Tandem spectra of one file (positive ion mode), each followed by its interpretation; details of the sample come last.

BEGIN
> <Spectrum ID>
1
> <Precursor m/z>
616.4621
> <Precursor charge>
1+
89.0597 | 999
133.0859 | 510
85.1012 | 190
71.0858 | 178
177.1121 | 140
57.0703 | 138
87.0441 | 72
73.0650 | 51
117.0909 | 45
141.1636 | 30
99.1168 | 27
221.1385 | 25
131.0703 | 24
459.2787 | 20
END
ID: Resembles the [M+NH4]+ spectrum of Polidocanol (CCCCCCCCCCCCOCCOCCOCCOCCOCCOCCOCCOCCOCCO, m/z 600.4681); the precursor differs by +O. Likely C30H62O11, observed as [M+NH4]+. Reads as an extra oxygen (hydroxylated or oxidized form). The formula is firmer than the structure. Retention time: 371 s.
Annotated peaks: 57.0703 C4H9+; 71.0858 C5H11+; 73.0650 C4H9O+; 85.1012 C6H13+; 87.0441 C4H7O2+; 89.0597 C4H9O2+; 99.1168 C7H15+; 117.0909 C6H13O2+; 131.0703 C6H11O3+; 177.1121 C8H17O4+; 221.1385 C10H21O5+

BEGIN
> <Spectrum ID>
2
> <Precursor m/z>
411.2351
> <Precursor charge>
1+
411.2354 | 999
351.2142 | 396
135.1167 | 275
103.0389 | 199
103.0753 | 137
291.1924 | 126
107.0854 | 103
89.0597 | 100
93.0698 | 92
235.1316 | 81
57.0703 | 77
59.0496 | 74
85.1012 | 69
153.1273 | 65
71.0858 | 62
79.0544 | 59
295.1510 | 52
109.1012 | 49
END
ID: Likely formula C20H36O7 ([M+Na]+, ion C20H36NaO7+). (p = 0.98). Retention time: 375 s.
Annotated peaks: 57.0703 C4H9+; 59.0496 C3H7O+; 71.0858 C5H11+; 79.0544 C6H7+; 85.1012 C6H13+; 89.0597 C4H9O2+; 93.0698 C7H9+; 103.0389 C4H7O3+; 103.0753 C5H11O2+; 107.0854 C8H11+; 109.1012 C8H13+; 135.1167 C10H15+; 153.1273 C10H17O+; 235.1316 C12H20NaO3+; 291.1924 C16H28NaO3+; 295.1510 C14H24NaO5+; 351.2142 C18H32NaO5+ loss of C2H4O2; 411.2354 C20H36NaO7+ (precursor)

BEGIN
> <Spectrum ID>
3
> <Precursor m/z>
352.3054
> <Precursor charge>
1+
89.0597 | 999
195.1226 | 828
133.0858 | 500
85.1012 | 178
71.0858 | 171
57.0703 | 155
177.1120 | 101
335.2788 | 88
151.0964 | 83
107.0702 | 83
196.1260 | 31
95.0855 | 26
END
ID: Likely formula C18H38O5 ([M+NH4]+, ion C18H42NO5+). Likely class: Organooxygen compounds. (p = 0.97). Retention time: 370 s.
Candidates for C18H38O5 [M+NH4]+, with the chance of each: 2-[2-[2-(2-decoxyethoxy)ethoxy]ethoxy]ethanol, CCCCCCCCCCOCCOCCOCCOCCO, p=37%; 2-[2-[2-[2-(8-methylnonoxy)ethoxy]ethoxy]ethoxy]ethanol, CC(C)CCCCCCCOCCOCCOCCOCCO, p=5%; other, p=58%
Annotated peaks: 57.0703 C4H9+; 71.0858 C5H11+; 85.1012 C6H13+; 107.0702 C4H11O3+; 151.0964 C6H15O4+; 195.1226 C8H19O5+; 335.2788 C18H39O5+ loss of NH3

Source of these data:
Organism or sample type: Homo sapiens
Mass spectrometer: Q Exactive
Study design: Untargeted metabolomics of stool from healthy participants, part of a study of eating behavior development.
Run details: method: C18 RP-UHPLC, Q Exactive, positive mode; extract: ethanol-water (9:1); material: stool; clinical group: healthy
Data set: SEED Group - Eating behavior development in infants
